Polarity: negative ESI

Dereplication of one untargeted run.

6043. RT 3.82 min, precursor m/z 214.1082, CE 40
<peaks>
ion 130.0861: 100 "C6H12NO2- loss of C4H4O2"
ion 152.1069: 8 "C9H14NO- loss of CH2O3"
ion 214.1077: 52 "C10H16NO4- precursor"
</peaks>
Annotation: Composition C10H16NO4-; not identified further. Likely class: Carboxylic acids and derivatives.

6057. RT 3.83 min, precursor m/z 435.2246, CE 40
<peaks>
ion 78.9579: 19
ion 82.0289: 4 "C4H4NO-"
ion 96.9693: 7
ion 114.0551: 21 "C5H8NO2-"
ion 127.0506: 4 "C5H7N2O2-"
ion 128.0351: 7 "C5H6NO3-"
ion 130.0882: 4
ion 136.1136: 6
ion 179.1180: 6 "C10H15N2O-"
ion 180.1016: 18 "C10H14NO2-"
ion 195.1143: 6
ion 199.7919: 3
ion 209.1299: 5 "C16H17-"
ion 211.1079: 30 "C10H15N2O3-"
ion 211.9540: 3
ion 223.1083: 20 "C11H15N2O3-"
ion 320.1570: 5 "C16H22N3O4-"
ion 391.2329: 4 "C20H31N4O4- loss of CO2"
ion 435.2252: 100 "C21H31N4O6- precursor"
</peaks>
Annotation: Composition C21H31N4O6-; not identified further. Likely class: Polypeptides.

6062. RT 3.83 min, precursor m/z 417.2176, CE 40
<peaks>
ion 73.0393: 1
ion 84.0077: 2 "C3H2NO2-"
ion 99.0554: 6 "C4H7N2O-"
ion 116.0705: 30 "C5H10NO2-"
ion 126.0917: 1
ion 127.0866: 2 "C6H11N2O-"
ion 128.0336: 1 "C5H6NO3-"
ion 129.1022: 22 "C6H13N2O-"
ion 141.1022: 1 "C7H13N2O-"
ion 143.1163: 2 "C7H15N2O-"
ion 147.0586: 9 "C5H11N2OS-"
ion 152.0710: 1
ion 155.0814: 5 "C7H11N2O2-"
ion 169.0976: 2 "C8H13N2O2-"
ion 173.0918: 6 "C7H13N2O3-"
ion 185.0401: 1
ion 242.1868: 16
ion 243.1166: 2 "C11H19N2O2S-"
ion 252.1725: 3 "C10H26N3O2S-"
ion 260.1449: 1
ion 300.1385: 1
ion 325.2243: 4
ion 373.2310: 2
ion 417.2169: 100 "C18H33N4O5S- precursor"
</peaks>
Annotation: Likely formula C18H34N4O5S ([M-H]-, ion C18H33N4O5S-).

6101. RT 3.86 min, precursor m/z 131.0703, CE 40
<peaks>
ion 69.0334: 5 "C4H5O- loss of C2H6O2"
ion 85.0647: 100 "C5H9O- loss of CH2O2"
ion 113.0596: 3
ion 131.0701: 99 "C6H11O3- precursor"
</peaks>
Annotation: Composition C6H11O3-; not identified further. Likely class: Fatty Acyls.

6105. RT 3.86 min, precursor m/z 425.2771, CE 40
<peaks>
ion 98.0598: 5 "C5H8NO-"
ion 114.0544: 2
ion 115.0864: 5 "C5H11N2O-"
ion 116.0705: 14 "C5H10NO2-"
ion 125.0706: 3 "C6H9N2O-"
ion 141.1021: 4 "C7H13N2O-"
ion 166.1232: 3 "C10H16NO-"
ion 167.1175: 3 "C9H15N2O-"
ion 169.1335: 31 "C9H17N2O-"
ion 181.1331: 3 "C10H17N2O-"
ion 183.1496: 4 "C10H19N2O-"
ion 211.1444: 9 "C11H19N2O2-"
ion 213.1236: 57 "C10H17N2O3-"
ion 226.1548: 2 "C11H20N3O2-"
ion 425.2733: 100 "C21H37N4O5- precursor"
</peaks>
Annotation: Likely formula C21H38N4O5 ([M-H]-, ion C21H37N4O5-). Likely class: Polypeptides.
Candidates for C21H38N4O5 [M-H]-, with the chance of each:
  CC(C)CC(NC(=O)C(N)C(C)C)C(=O)N1CCCC1C(=O)NC(C(=O)O)C(C)C 0.10
  CCC(C)C(NC(=O)C(N)C(C)C)C(=O)N1CCCC1C(=O)NC(C(=O)O)C(C)C (in silico) 0.09
  other 0.81

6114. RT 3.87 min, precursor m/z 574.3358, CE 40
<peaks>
ion 67.0291: 5 "C3H3N2-"
ion 81.0446: 8 "C4H5N2-"
ion 82.0651: 12 "C5H8N-"
ion 93.0445: 7 "C5H5N2-"
ion 108.0556: 30 "C5H6N3-"
ion 114.0548: 100 "C5H8NO2-"
ion 129.1022: 13 "C6H13N2O-"
ion 136.0506: 8 "C6H6N3O-"
ion 139.0863: 4 "C7H11N2O-"
ion 140.0709: 3
ion 151.0865: 16 "C8H11N2O-"
ion 153.0774: 5 "C6H9N4O-"
ion 181.1334: 12 "C10H17N2O-"
ion 188.1181: 4
ion 205.1448: 3
ion 209.1287: 24 "C11H17N2O2-"
ion 231.1244: 13
ion 232.1086: 6
ion 248.1509: 11
ion 266.1617: 15
ion 280.2026: 9
ion 415.2817: 14
ion 459.2714: 40
ion 574.3344: 100 "C28H44N7O6- precursor"
</peaks>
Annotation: Composition C28H44N7O6-; not identified further. Likely class: Polypeptides.

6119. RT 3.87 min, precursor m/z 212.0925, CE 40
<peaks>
ion 82.0286: 30 "C4H4NO-"
ion 98.0235: 100 "C4H4NO2-"
ion 111.0315: 18
ion 112.0753: 15 "C6H10NO-"
ion 130.0862: 3
ion 140.0705: 61 "C7H10NO2- loss of C3H4O2"
ion 168.0682: 5
ion 168.1019: 80 "C9H14NO2- loss of CO2"
ion 212.0924: 81 "C10H14NO4- precursor"
</peaks>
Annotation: Composition C10H14NO4-; not identified further. Likely class: Carboxylic acids and derivatives.

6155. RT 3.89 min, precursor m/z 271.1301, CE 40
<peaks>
ion 73.0397: 4 "C2H5N2O-"
ion 74.0235: 8 "C2H4NO2-"
ion 84.0446: 2 "C4H6NO-"
ion 86.0594: 5 "C4H8NO-"
ion 88.0396: 3 "C3H6NO2-"
ion 100.0391: 3 "C4H6NO2-"
ion 102.0545: 5 "C4H8NO2-"
ion 112.0254: 3 "CH6NO5-"
ion 114.0553: 10 "C5H8NO2-"
ion 116.0704: 3 "C5H10NO2-"
ion 122.0228: 3 "C6H4NO2-"
ion 130.0864: 35 "C6H12NO2-"
ion 140.0346: 24 "C6H6NO3-"
ion 141.1033: 7 "C7H13N2O-"
ion 143.1171: 29 "C7H15N2O-"
ion 144.1614: 2
ion 168.0665: 5 "C8H10NO3-"
ion 169.0974: 19 "C8H13N2O2-"
ion 183.1500: 11 "C10H19N2O- loss of C2O4"
ion 187.1071: 5 "C8H15N2O3- loss of C4H4O2"
ion 196.0955: 4 "C10H14NO3- loss of C2H5NO2"
ion 199.1457: 3
ion 227.1376: 7 "C11H19N2O3- loss of CO2"
ion 253.1219: 2
ion 271.1286: 100 "C12H19N2O5- precursor"
</peaks>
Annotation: Composition C12H19N2O5-; not identified further. Likely class: Carboxylic acids and derivatives.

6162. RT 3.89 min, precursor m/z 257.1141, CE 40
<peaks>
ion 74.0233: 20 "C2H4NO2-"
ion 82.0287: 16 "C4H4NO-"
ion 84.0443: 16 "C4H6NO-"
ion 88.0389: 9 "C3H6NO2-"
ion 109.0393: 10 "C5H5N2O-"
ion 112.9384: 8
ion 126.0185: 10 "C5H4NO3-"
ion 127.0497: 17 "C5H7N2O2-"
ion 128.0342: 100 "C5H6NO3-"
ion 128.0698: 13 "C6H10NO2-"
ion 130.0865: 17 "C6H12NO2-"
ion 169.0967: 30 "C8H13N2O2- loss of C3H4O3"
ion 169.1288: 9
ion 182.0814: 19 "C9H12NO3- loss of C2H5NO2"
ion 185.0709: 11 "C11H9N2O- loss of H8O4"
ion 195.1136: 10 "C10H15N2O2- loss of CH2O3"
ion 213.0887: 8
ion 213.1247: 71
ion 239.0659: 49
ion 257.1132: 56 "C11H17N2O5- precursor"
</peaks>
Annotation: Likely formula C11H18N2O5 ([M-H]-, ion C11H17N2O5-). Likely class: Carboxylic acids and derivatives.

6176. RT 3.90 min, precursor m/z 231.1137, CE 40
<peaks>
ion 59.0128: 3
ion 80.9639: 3
ion 91.0542: 4 "C7H7-"
ion 109.0397: 18 "C5H5N2O-"
ion 127.0501: 100 "C5H7N2O2-"
ion 130.0863: 5
ion 131.0898: 5
ion 213.0952: 4
ion 231.1144: 15 "C13H15N2O2- precursor"
</peaks>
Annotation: Likely formula C13H16N2O2 ([M-H]-, ion C13H15N2O2-). Likely class: Carboxylic acids and derivatives.
Candidates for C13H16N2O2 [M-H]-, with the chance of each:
  5-oxo-N-(2-phenylethyl)pyrrolidine-2-carboxamide, O=C1CCC(C(=O)NCCc2ccccc2)N1 0.34
  other 0.66

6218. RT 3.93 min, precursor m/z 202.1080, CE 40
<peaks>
ion 71.0126: 1 "C3H3O2-"
ion 84.0810: 1 "C5H10N-"
ion 88.0391: 1 "C3H6NO2-"
ion 114.0912: 3 "C6H12NO- loss of C3H4O3"
ion 130.0861: 22 "C6H12NO2- loss of C3H4O2"
ion 140.1067: 3 "C8H14NO- loss of CH2O3"
ion 156.1022: 1 "C8H14NO2- loss of CH2O2"
ion 158.1174: 17 "C8H16NO2- loss of CO2"
ion 202.1076: 100 "C9H16NO4- precursor"
</peaks>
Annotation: Composition C9H16NO4-; not identified further.

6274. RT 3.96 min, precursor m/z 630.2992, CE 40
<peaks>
ion 82.0288: 6 "C4H4NO-"
ion 127.0502: 4
ion 128.0342: 100 "C5H6NO3-"
ion 130.0862: 8 "C6H12NO2-"
ion 146.0448: 4
ion 180.1021: 5 "C10H14NO2-"
ion 197.1288: 14 "C10H17N2O2-"
ion 241.1189: 15 "C11H17N2O4-"
ion 370.1608: 5 "C16H24N3O7-"
ion 612.2869: 13 "C27H42N5O11- loss of H2O"
ion 630.2985: 32 "C27H44N5O12- precursor"
</peaks>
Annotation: Likely formula C27H45N5O12 ([M-H]-, ion C27H44N5O12-).

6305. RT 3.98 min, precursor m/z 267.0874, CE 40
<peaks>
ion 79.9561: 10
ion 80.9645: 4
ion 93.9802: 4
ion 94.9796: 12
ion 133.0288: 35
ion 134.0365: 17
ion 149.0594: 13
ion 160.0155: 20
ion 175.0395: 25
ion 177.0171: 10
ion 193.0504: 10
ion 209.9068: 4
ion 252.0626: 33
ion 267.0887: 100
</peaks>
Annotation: No confident match or formula.

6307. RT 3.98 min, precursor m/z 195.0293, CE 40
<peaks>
ion 59.0129: 5 "C2H3O2-"
ion 75.0075: 8 "C2H3O3-"
ion 80.9640: 8
ion 107.0135: 3
ion 108.0206: 58
ion 111.0078: 4 "C5H3O3- loss of C4H4O2"
ion 119.0492: 2
ion 121.0289: 7 "C7H5O2- loss of C2H2O3"
ion 123.0074: 12
ion 124.0158: 10
ion 129.0177: 3 "C5H5O4- loss of C4H2O"
ion 135.0441: 5
ion 136.0157: 17
ion 136.0517: 22
ion 137.0243: 2
ion 151.0400: 7 "C8H7O3- loss of CO2"
ion 152.0103: 2
ion 165.1022: 2
ion 167.0338: 6 "C8H7O4- loss of CO"
ion 195.0295: 100 "C9H7O5- precursor"
</peaks>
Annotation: Likely formula C9H8O5 ([M-H]-, ion C9H7O5-). Likely class: Benzene and substituted derivatives.
Candidates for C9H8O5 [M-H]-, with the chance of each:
  methyl 2-(3,4-dihydroxyphenyl)-2-oxoacetate, COC(=O)C(=O)c1ccc(O)c(O)c1 (in silico) 0.15
  other 0.85

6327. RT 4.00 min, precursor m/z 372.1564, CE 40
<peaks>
ion 58.0287: 12 "C2H4NO-"
ion 70.0282: 5 "C3H4NO-"
ion 72.0074: 3 "C2H2NO2-"
ion 82.0288: 26 "C4H4NO-"
ion 91.0542: 9 "C7H7-"
ion 98.0597: 5 "C5H8NO-"
ion 109.0399: 6 "C5H5N2O-"
ion 110.0226: 3 "C5H4NO2-"
ion 110.0597: 15 "C6H8NO-"
ion 112.0391: 15 "C5H6NO2-"
ion 113.0704: 7 "C5H9N2O-"
ion 118.0640: 3
ion 127.0502: 36 "C5H7N2O2-"
ion 128.0344: 6 "C5H6NO3-"
ion 130.0868: 9 "C6H12NO2-"
ion 137.0704: 3 "C7H9N2O-"
ion 147.0437: 16 "C9H7O2-"
ion 163.0865: 29 "C9H11N2O-"
ion 164.0706: 68 "C9H10NO2-"
ion 179.0436: 8 "C8H7N2O3-"
ion 181.0962: 13 "C9H13N2O2-"
ion 206.0893: 4
ion 217.1348: 10
ion 224.1004: 4 "C10H14N3O3-"
ion 231.1124: 12 "C13H15N2O2-"
ion 261.1212: 5 "C14H17N2O3-"
ion 328.1668: 9
ion 372.1523: 100 "C19H22N3O5- precursor"
</peaks>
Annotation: Likely formula C19H23N3O5 ([M-H]-, ion C19H22N3O5-).
Candidates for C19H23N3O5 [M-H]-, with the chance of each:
  O=C1CCC(C(=O)N2CCCC2C(=O)NC(Cc2ccccc2)C(=O)O)N1 (in silico) 0.21
  other 0.79

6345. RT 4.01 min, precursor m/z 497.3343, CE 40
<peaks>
ion 78.9577: 9
ion 150.0410: 7
ion 218.9024: 15
ion 225.1607: 7 "C12H21N2O2-"
ion 356.9251: 8
ion 363.2739: 7
ion 433.3195: 11
ion 451.3275: 100 "C24H43N4O4- loss of CH2O2"
ion 497.3288: 8 "C25H45N4O6- precursor"
</peaks>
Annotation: Composition C25H45N4O6-; not identified further.

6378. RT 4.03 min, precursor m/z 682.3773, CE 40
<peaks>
ion 70.0286: 26 "C3H4NO-"
ion 96.0079: 24 "C4H2NO2-"
ion 109.0395: 5 "C5H5N2O-"
ion 113.0708: 72 "C5H9N2O-"
ion 114.0184: 30 "C4H4NO3-"
ion 126.0548: 16 "C6H8NO2-"
ion 127.0500: 51 "C5H7N2O2-"
ion 128.0341: 11 "C5H6NO3-"
ion 129.1021: 12 "C6H13N2O-"
ion 130.0860: 15 "C6H12NO2-"
ion 139.0867: 5 "C7H11N2O-"
ion 180.1021: 12 "C10H14NO2-"
ion 184.1080: 15 "C8H14N3O2-"
ion 195.1126: 7 "C10H15N2O2-"
ion 209.0921: 6 "C10H13N2O3-"
ion 210.0874: 27 "C9H12N3O3-"
ion 211.1442: 6 "C11H19N2O2-"
ion 214.1552: 9 "C10H20N3O2-"
ion 222.1240: 8
ion 228.0982: 12
ion 240.1341: 14 "C11H18N3O3-"
ion 278.1872: 9
ion 323.1712: 5
ion 418.2452: 5
ion 436.2557: 14 "C21H34N5O5-"
ion 567.3504: 8
ion 664.3662: 8 "C31H50N7O9- loss of H2O"
ion 682.3765: 100 "C31H52N7O10- precursor"
</peaks>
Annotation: Likely formula C31H53N7O10 ([M-H]-, ion C31H52N7O10-).

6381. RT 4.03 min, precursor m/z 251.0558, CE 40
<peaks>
ion 80.9641: 4
ion 148.0254: 5
ion 148.0517: 100
ion 163.0752: 11 "C10H11O2- loss of C2O4"
ion 192.0409: 20
ion 207.0648: 66 "C11H11O4- loss of CO2"
ion 251.0546: 12 "C12H11O6- precursor"
</peaks>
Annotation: Likely formula C12H12O6 ([M-H]-, ion C12H11O6-).
Candidates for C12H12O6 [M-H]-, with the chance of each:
  COc1cc2c(cc1OC)C(=O)OC(C(=O)O)C2 0.20
  5-methoxy-2-methyl-3H-1-benzofuran-2,3-dicarboxylic acid, COc1ccc2c(c1)C(C(=O)O)C(C)(C(=O)O)O2 0.10
  5-(1-carboxycyclopropyl)-2-hydroxy-4-methoxybenzoic acid, COc1cc(O)c(C(=O)O)cc1C1(C(=O)O)CC1 0.04
  other 0.66

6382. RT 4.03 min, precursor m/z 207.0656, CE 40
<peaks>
ion 59.0126: 4
ion 73.0283: 12 "C3H5O2-"
ion 80.9639: 14
ion 131.0490: 3
ion 147.0442: 4
ion 148.0516: 100
ion 161.0440: 20
ion 163.0755: 7 "C10H11O2- loss of CO2"
ion 192.0419: 8
ion 207.0655: 25 "C11H11O4- precursor"
</peaks>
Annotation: Likely formula C11H12O4 ([M-H]-, ion C11H11O4-).

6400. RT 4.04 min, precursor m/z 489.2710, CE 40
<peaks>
ion 73.0396: 2
ion 98.0599: 3 "C5H8NO-"
ion 107.0490: 2
ion 113.0716: 2 "C5H9N2O-"
ion 114.0547: 3 "C5H8NO2-"
ion 116.0702: 2 "C5H10NO2-"
ion 119.0490: 3 "C8H7O-"
ion 125.0705: 2 "C6H9N2O-"
ion 127.0868: 2
ion 128.0340: 5 "C5H6NO3-"
ion 130.0861: 17 "C6H12NO2-"
ion 134.0600: 2
ion 153.0658: 12 "C7H9N2O2-"
ion 155.0811: 6 "C7H11N2O2-"
ion 155.1171: 3 "C8H15N2O-"
ion 179.0818: 2 "C9H11N2O2-"
ion 181.1331: 3 "C10H17N2O-"
ion 183.1140: 2
ion 183.1488: 27 "C10H19N2O-"
ion 195.1129: 2
ion 227.1400: 52
ion 261.1237: 6 "C14H17N2O3-"
ion 489.2700: 100 "C25H37N4O6- precursor"
</peaks>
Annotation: Likely formula C25H38N4O6 ([M-H]-, ion C25H37N4O6-).
Candidates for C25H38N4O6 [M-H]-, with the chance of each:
  tyrosyl-l-valyl-l-prolyl-l-leucine, CC(C)CC(NC(=O)C1CCCN1C(=O)C(NC(=O)C(N)Cc1ccc(O)cc1)C(C)C)C(=O)O 0.16
  CCC(C)C(NC(=O)C1CCCN1C(=O)C(NC(=O)C(N)Cc1ccc(O)cc1)C(C)C)C(=O)O (in silico) 0.06
  other 0.78

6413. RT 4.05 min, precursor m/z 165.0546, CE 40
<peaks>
ion 72.9920: 23 "C2HO3- loss of C7H8"
ion 103.0541: 3 "C8H7- loss of CH2O3"
ion 119.0491: 27 "C8H7O- loss of CH2O2"
ion 147.0440: 100 "C9H7O2- loss of H2O"
ion 165.0547: 49 "C9H9O3- precursor"
</peaks>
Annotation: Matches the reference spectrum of 3-phenyllactic acid. Formula C9H10O3, ion [M-H]-, structure O=C(O)C(O)Cc1ccccc1. The isomer Tropic acid (O=C(O)C(CO)c1ccccc1) fits about as well.

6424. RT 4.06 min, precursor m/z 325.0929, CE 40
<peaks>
ion 59.0125: 22 "C2H3O2-"
ion 78.9576: 23
ion 89.0235: 37 "C3H5O3-"
ion 106.9893: 5
ion 111.0185: 47
ion 117.0332: 11 "C8H5O-"
ion 131.0349: 15 "C5H7O4-"
ion 133.0113: 7
ion 134.0361: 96
ion 149.0428: 64
ion 150.0410: 18
ion 161.0244: 7 "C9H5O3-"
ion 193.0496: 100 "C10H9O4-"
ion 325.0918: 35 "C15H17O8- precursor"
</peaks>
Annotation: Likely formula C15H18O8 ([M-H]-, ion C15H17O8-).
